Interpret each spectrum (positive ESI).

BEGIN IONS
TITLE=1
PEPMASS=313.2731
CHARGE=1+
57.0339 8 C3H5O+
57.0703 43 C4H9+
67.0545 9 C5H7+
71.0858 33 C5H11+
81.0699 13 C6H9+
83.0857 11 C6H11+
85.1013 17 C6H13+
95.0855 17 C7H11+
109.1012 9 C8H13+
313.2731 100 C19H37O3+ (precursor)
END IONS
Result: The ion is C19H37O3+. Likely class: Glycerolipids. Observed at 388 s.

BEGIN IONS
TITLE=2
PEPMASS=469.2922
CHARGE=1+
57.0340 2
57.0703 2
69.0702 4 C5H9+
83.0856 5 C6H11+
85.1013 4 C6H13+
97.1011 8 C7H13+
98.9841 46 H4O4P+
155.0103 100 C3H8O5P+
173.0206 12 C3H10O6P+
229.0468 12 C6H14O7P+
END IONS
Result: Lipid LPG O-16:1 (C22H45O8P, [M+H]+); chains and positions are not fixed. Observed at 404 s.

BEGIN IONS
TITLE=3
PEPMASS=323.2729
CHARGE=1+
81.0701 12 C6H9+
95.0855 10 C7H11+
109.1012 10 C8H13+
135.1167 8 C10H15+
159.1168 8 C12H15+
161.1324 9 C12H17+
187.1481 8 C14H19+
213.1633 13 C16H21+
227.1792 8 C17H23+
323.2731 100 C24H35+ (precursor)
END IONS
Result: The ion is C24H35+. Observed at 397 s.

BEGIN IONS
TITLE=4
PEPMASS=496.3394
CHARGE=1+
60.0811 5 C3H10N+
86.0965 20 C5H12N+
104.1069 90 C5H14NO+
105.1104 3
124.9998 7 C2H6O4P+
184.0732 100 C5H15NO4P+
185.0766 3
313.2731 1
478.3268 5
496.3391 11 C24H51NO7P+ (precursor)
END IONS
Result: Fragments are those of a lysophosphatidylcholine. Mass fits LPC 16:0, C24H50NO7P, as [M+H]+. Observed at 378 s.

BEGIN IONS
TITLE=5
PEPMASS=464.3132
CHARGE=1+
69.0288 5
81.0701 9 C6H9+
110.9750 6
219.1485 7
292.2997 100 C20H38N+
310.3102 51 C20H40NO+
446.3061 9
464.3117 15 C23H47NO6P+ (precursor)
END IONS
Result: Lipid LPE O-18:2 (C23H46NO6P, [M+H]+); chains and positions are not fixed. Observed at 393 s.

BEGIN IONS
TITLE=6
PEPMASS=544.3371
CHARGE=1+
80.0881 4
86.0963 9 C5H12N+
104.1069 100 C5H14NO+
111.9912 4
146.9815 20 C2H5NaO4P+
151.1920 4
273.0164 4
384.8606 4
485.2647 33 C23H43NaO7P+
500.3161 4
END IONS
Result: Likely formula C26H52NO7P ([M+Na]+, ion C26H52NNaO7P+). Likely class: Glycerophospholipids. Observed at 384 s.

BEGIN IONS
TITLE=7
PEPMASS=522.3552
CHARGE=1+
50.9281 3
66.0823 4
86.0965 19 C5H12N+
104.1070 73 C5H14NO+
172.8200 4
184.0731 100 C5H15NO4P+
455.3914 5
504.4499 5
END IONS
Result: lysophosphatidylcholine; LPC 18:1; C26H52NO7P; [M+H]+. Observed at 390 s.

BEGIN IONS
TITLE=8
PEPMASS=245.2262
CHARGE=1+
81.0700 18 C6H9+
95.0856 20 C7H11+
119.0856 21 C9H11+
121.1012 18 C9H13+
133.1012 30 C10H13+
135.1172 14 C10H15+
147.1166 23 C11H15+
161.1326 21 C12H17+
175.1479 15 C13H19+
245.2262 100 C18H29+ (precursor)
END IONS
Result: The ion is C18H29+. Observed at 386 s.

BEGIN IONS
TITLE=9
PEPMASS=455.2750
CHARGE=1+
57.0704 9 C4H9+
62.0604 8
71.0858 7 C5H11+
83.0856 8 C6H11+
98.9841 46 H4O4P+
155.0103 100 C3H8O5P+
173.0210 13 C3H10O6P+
229.0471 11 C6H14O7P+
313.2731 21 C19H37O3+
314.2761 9
END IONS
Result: Likely formula C21H43O8P ([M+H]+, ion C21H44O8P+). Likely class: Glycerophospholipids. Observed at 371 s.

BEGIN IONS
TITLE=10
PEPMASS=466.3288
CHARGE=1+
84.0811 5 C5H10N+
126.0219 13
187.9464 3
206.9549 4
294.3151 100 C20H40N+
295.3186 15
312.3257 54 C20H42NO+
313.3287 7
448.3184 17 C23H47NO5P+
466.3304 18 C23H49NO6P+ (precursor)
END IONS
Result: Likely formula C23H48NO6P ([M+H]+, ion C23H49NO6P+). Likely class: Glycerophospholipids. Observed at 422 s.
Ranked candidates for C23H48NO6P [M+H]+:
- CCCCCCCCC=CCCCCCCCCNCCOP(=O)(O)OCC(O)CO (in silico) 0.15
- something else 0.85

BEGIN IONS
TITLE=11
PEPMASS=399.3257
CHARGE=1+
81.0701 27 C6H9+
95.0857 43 C7H11+
107.0856 22 C8H11+
109.1014 34 C8H13+
135.1169 32 C10H15+
147.1168 23 C11H15+
149.1320 17 C11H17+
161.1322 26 C12H17+
163.1493 17
399.3258 100 C27H43O2+ (precursor)
END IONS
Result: Likely formula C27H46O4 ([M+H-2H2O]+, ion C27H43O2+). Likely class: Steroids and steroid derivatives. Observed at 410 s.
Ranked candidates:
- 3beta,7beta-Dihydroxy-5beta-cholestan-26-oic acid, CC(CCCC(C)C1CCC2C3C(O)CC4CC(O)CCC4(C)C3CCC12C)C(=O)O as [M+H-2H2O]+ 0.21
- 3-hydroxy-5-cholestenoic acid, CC(CCCC(C)C1CCC2C3CC=C4CC(O)CCC4(C)C3CCC12C)C(=O)O as [M+H-H2O]+ 0.20
- something else 0.59

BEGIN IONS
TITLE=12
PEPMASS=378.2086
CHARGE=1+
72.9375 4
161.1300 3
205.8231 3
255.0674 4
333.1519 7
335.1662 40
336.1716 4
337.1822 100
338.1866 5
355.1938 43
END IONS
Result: Unassigned. Observed at 418 s.

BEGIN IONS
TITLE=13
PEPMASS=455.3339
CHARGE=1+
115.0365 46 C3H8NaO3+
116.0396 1
363.2874 3 C21H40NaO3+
455.3340 100 C24H48NaO6+ (precursor)
END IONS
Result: Likely formula C24H48O6 ([M+Na]+, ion C24H48NaO6+). Likely class: Fatty Acyls. Observed at 419 s.

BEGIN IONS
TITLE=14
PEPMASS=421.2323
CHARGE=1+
59.0453 3
146.9816 45 C2H5NaO4P+
178.9776 3
194.1450 3
203.0448 15 C6H13NaO4P+
221.0551 8 C6H15NaO5P+
321.1431 33 C12H27NaO6P+
336.6635 3
391.3919 3
421.2320 100 C18H39NaO7P+ (precursor)
END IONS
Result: Likely formula C18H39O7P ([M+Na]+, ion C18H39NaO7P+). Likely class: Organic phosphoric acids and derivatives. Observed at 393 s.
Ranked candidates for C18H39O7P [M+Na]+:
- Tri(butoxyethyl)phosphate, CCCCOCCOP(=O)(OCCOCCCC)OCCOCCCC 0.17
- something else 0.83

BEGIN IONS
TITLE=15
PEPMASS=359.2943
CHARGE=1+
81.0700 73 C6H9+
93.0698 34 C7H9+
95.0854 84 C7H11+
107.0855 55 C8H11+
109.1011 54 C8H13+
121.1011 69 C9H13+
135.1167 98 C10H15+
149.1324 74 C11H17+
163.1479 38 C12H19+
359.2943 100 C24H39O2+ (precursor)
END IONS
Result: C24H40O3, seen as [M+H-H2O]+. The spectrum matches Lithocholic acid, CC(CCC(=O)O)C1CCC2C3CCC4CC(O)CCC4(C)C3CCC12C (MSI level 2). Compound class: Steroids and steroid derivatives. Observed at 397 s.

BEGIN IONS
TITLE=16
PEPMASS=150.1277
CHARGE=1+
81.0700 7 C6H9+
93.0697 9 C7H9+
95.0854 3 C7H11+
107.0854 8 C8H11+
109.0760 6
118.8599 2
121.0883 3 C8H11N+•
121.1007 2 C9H13+
135.1045 2 C9H13N+•
150.1275 100 C10H16N+ (precursor)
END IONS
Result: The ion is C10H16N+. Observed at 416 s.

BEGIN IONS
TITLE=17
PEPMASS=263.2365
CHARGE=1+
67.0546 37 C5H7+
81.0700 63 C6H9+
93.0699 20 C7H9+
95.0855 66 C7H11+
109.1011 46 C8H13+
121.1012 26 C9H13+
135.1171 18 C10H15+
149.1324 20 C11H17+
245.2262 42 C18H29+
263.2365 100 C18H31O+ (precursor)
END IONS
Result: The ion is C18H31O+. Likely class: Fatty Acyls. Observed at 385 s.

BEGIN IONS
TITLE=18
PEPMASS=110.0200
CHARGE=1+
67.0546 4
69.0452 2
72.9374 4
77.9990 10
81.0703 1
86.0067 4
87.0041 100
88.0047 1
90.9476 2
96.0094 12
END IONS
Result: Unassigned. Observed at 361 s.

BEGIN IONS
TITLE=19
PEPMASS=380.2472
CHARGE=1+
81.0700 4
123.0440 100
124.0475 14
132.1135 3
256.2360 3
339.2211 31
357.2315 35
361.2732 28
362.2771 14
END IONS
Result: Not annotated. Observed at 413 s.

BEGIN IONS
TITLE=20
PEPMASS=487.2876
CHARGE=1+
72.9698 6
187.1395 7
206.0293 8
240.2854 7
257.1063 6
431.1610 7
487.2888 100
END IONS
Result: No annotation. Observed at 370 s.

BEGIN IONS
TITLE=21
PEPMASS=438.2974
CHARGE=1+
83.0858 3 C6H11+
84.0808 12 C5H10N+
155.0102 5 C3H8O5P+
266.2839 100 C18H36N+
267.2878 10
284.2944 50 C18H38NO+
285.2981 4
364.2620 7 C18H39NO4P+
420.2872 18 C21H43NO5P+
438.2981 18 C21H45NO6P+ (precursor)
END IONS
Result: Lipid LPE O-16:1 (C21H44NO6P, [M+H]+), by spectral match. Compound class: ether lysophosphatidylethanolamine. Observed at 383 s.

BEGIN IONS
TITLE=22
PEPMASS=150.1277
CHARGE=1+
69.0704 4 C5H9+
79.0545 4 C6H7+
81.0700 5 C6H9+
91.0544 3 C7H7+
93.0699 12 C7H9+
95.0857 4 C7H11+
105.0699 10 C8H9+
107.0856 12 C8H11+
121.1011 9 C9H13+
150.1275 100 C10H16N+ (precursor)
END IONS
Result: The ion is C10H16N+. Observed at 368 s.

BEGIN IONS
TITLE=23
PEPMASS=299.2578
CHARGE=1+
57.0339 8 C3H5O+
57.0704 33 C4H9+
69.0703 14 C5H9+
71.0858 26 C5H11+
81.0700 14 C6H9+
83.0856 12 C6H11+
85.1013 15 C6H13+
95.0856 21 C7H11+
109.1013 13 C8H13+
299.2580 100 C18H35O3+ (precursor)
END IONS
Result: The ion is C18H35O3+. Likely class: Glycerolipids. Observed at 358 s.

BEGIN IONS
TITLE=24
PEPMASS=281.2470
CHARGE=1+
67.0545 50 C5H7+
69.0702 69 C5H9+
81.0700 100 C6H9+
83.0857 87 C6H11+
95.0856 95 C7H11+
97.1012 65 C7H13+
109.1012 66 C8H13+
121.1012 78 C9H13+
263.2365 52 C18H31O+
281.2474 76 C18H33O2+ (precursor)
END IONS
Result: The ion is C18H33O2+. Likely class: Fatty Acyls. Observed at 386 s.

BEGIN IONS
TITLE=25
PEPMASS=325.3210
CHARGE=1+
211.1128 4
211.1357 4
234.7399 4
252.2681 6 C17H34N+
278.2845 7 C19H36N+
282.2786 19 C18H36NO+
295.3101 100 C19H39N2+
296.3141 7
308.2935 26
325.3205 46 C20H41N2O+ (precursor)
END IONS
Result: The ion is C20H41N2O+. Observed at 393 s.

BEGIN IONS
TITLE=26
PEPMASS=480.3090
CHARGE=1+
62.0605 29 C2H8NO+
72.8752 6
83.0857 11 C6H11+
119.1239 9
179.9075 8
292.2903 8
308.2959 13 C20H38NO+
339.2892 100 C21H39O3+
380.4696 8
END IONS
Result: lysophosphatidylethanolamine; LPE 18:1; C23H46NO7P; [M+H]+. Observed at 380 s.

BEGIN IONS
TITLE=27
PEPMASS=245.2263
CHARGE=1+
57.0703 11 C4H9+
91.0541 25 C7H7+
105.0698 22 C8H9+
119.0855 31 C9H11+
121.1011 23 C9H13+
133.1013 45 C10H13+
147.1169 30 C11H15+
161.1326 36 C12H17+
175.1480 13 C13H19+
245.2262 100 C18H29+ (precursor)
END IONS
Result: The ion is C18H29+. Observed at 429 s.

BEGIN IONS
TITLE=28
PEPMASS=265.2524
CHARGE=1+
55.0547 27 C4H7+
69.0702 64 C5H9+
81.0699 49 C6H9+
83.0856 58 C6H11+
95.0854 59 C7H11+
97.1012 56 C7H13+
109.1011 39 C8H13+
121.1012 30 C9H13+
247.2420 38 C18H31+
265.2520 100 C18H33O+ (precursor)
END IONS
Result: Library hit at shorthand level: FA 18:1 | C18H34O2 | [M+H-H2O]+. (fatty acid). Observed at 410 s.

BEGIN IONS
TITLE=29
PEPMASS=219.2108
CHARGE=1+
81.0700 35 C6H9+
93.0699 40 C7H9+
95.0855 26 C7H11+
107.0856 38 C8H11+
109.1013 18 C8H13+
121.1011 55 C9H13+
135.1168 54 C10H15+
149.1325 43 C11H17+
163.1481 30 C12H19+
219.2107 100 C16H27+ (precursor)
END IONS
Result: The ion is C16H27+. Observed at 369 s.

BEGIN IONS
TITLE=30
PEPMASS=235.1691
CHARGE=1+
50.0400 2
57.0703 20 C4H9+
59.0902 3
149.0616 2
179.1067 30 C11H15O2+
184.1104 3
188.9268 3
235.1692 100 C15H23O2+ (precursor)
END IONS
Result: Likely formula C15H22O2 ([M+H]+, ion C15H23O2+). Observed at 377 s.
Ranked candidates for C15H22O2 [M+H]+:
- 3,5-Ditert-butyl-4-hydroxybenzaldehyde, CC(C)(C)c1cc(C=O)cc(C(C)(C)C)c1O 0.46
- 3,5-Di-tert-butylsalicylaldehyde, CC(C)(C)c1cc(C=O)c(O)c(C(C)(C)C)c1 0.11
- something else 0.43

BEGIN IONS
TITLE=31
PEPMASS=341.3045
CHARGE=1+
57.0703 23 C4H9+
69.0702 4 C5H9+
71.0859 33 C5H11+
83.0858 7 C6H11+
85.1013 24 C6H13+
95.0854 14 C7H11+
97.1012 5 C7H13+
109.1010 5 C8H13+
231.0001 4
341.3046 100 C21H41O3+ (precursor)
END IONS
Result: The ion is C21H41O3+. Likely class: Glycerolipids. Observed at 430 s.

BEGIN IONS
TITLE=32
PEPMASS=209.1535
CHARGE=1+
81.0699 32 C6H9+
84.9597 36
93.0698 25 C7H9+
95.0855 95 C7H11+
107.0853 37 C8H11+
121.1010 20 C9H13+
149.1325 100 C11H17+
173.1322 21 C13H17+
191.1427 39 C13H19O+
209.1538 38 C13H21O2+ (precursor)
END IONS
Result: The ion is C13H21O2+. Observed at 404 s.

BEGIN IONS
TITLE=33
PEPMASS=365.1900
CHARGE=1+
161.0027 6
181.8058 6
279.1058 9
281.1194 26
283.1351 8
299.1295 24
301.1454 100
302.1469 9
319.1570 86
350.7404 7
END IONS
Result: Unassigned. Observed at 451 s.

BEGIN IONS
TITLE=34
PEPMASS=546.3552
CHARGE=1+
60.0811 5 C3H10N+
86.0965 24 C5H12N+
104.1069 100 C5H14NO+
116.8867 4
124.9997 6 C2H6O4P+
132.8732 4
184.0733 89 C5H15NO4P+
312.3011 4
END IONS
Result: Level 3: LPC 20:3 | C28H52NO7P | [M+H]+. Double-bond position and branching are not determined. Observed at 376 s.

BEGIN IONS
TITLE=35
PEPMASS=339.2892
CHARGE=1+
55.0548 13 C4H7+
69.0702 39 C5H9+
81.0700 29 C6H9+
83.0855 27 C6H11+
95.0856 28 C7H11+
97.1012 17 C7H13+
109.1011 17 C8H13+
121.1015 11 C9H13+
135.1167 13 C10H15+
339.2897 100 C21H39O3+ (precursor)
END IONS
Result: Likely formula C21H40O4 ([M+H-H2O]+, ion C21H39O3+). Likely class: Glycerolipids. Observed at 400 s.

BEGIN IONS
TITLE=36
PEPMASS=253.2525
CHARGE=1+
57.0704 91 C4H9+
67.0546 27 C5H7+
71.0858 100 C5H11+
81.0700 61 C6H9+
95.0856 34 C7H11+
97.1013 22 C7H13+
109.1013 27 C8H13+
123.1169 39 C9H15+
141.1273 68 C9H17O+
253.2530 22 C17H33O+ (precursor)
END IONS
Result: The ion is C17H33O+. Likely class: Fatty Acyls. Observed at 429 s.

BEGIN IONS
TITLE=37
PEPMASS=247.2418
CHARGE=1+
81.0699 28 C6H9+
93.0698 22 C7H9+
95.0856 36 C7H11+
107.0855 25 C8H11+
109.1011 20 C8H13+
121.1012 51 C9H13+
135.1167 37 C10H15+
149.1324 28 C11H17+
163.1482 22 C12H19+
247.2418 100 C18H31+ (precursor)
END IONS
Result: The ion is C18H31+. Observed at 412 s.

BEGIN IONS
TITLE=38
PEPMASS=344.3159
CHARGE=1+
60.0448 70 C2H6NO+
88.0758 100 C4H10NO+
95.0853 5 C7H11+
109.1004 5 C8H13+
132.8623 4
282.2782 22 C18H36NO+
300.2890 26 C18H38NO2+
317.0930 5
326.3076 5
344.3149 32 C20H42NO3+ (precursor)
END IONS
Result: The ion is C20H42NO3+. Observed at 382 s.
Ranked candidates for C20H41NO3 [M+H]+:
- 4-(hydroxymethyl)-2-methyl-6-tetradecyl-1,3-oxazinan-5-ol, CCCCCCCCCCCCCCC1OC(C)NC(CO)C1O 0.39
- something else 0.61

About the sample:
Organism or sample type: Rattus
MS platform: Q Exactive
Preparation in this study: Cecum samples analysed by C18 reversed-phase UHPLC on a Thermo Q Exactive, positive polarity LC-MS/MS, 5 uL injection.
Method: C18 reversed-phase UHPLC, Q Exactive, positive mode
Material: cecum
Dataset: SEED - Rat Cecum
Keywords: SEED, CMI, rat, cecum
Accession: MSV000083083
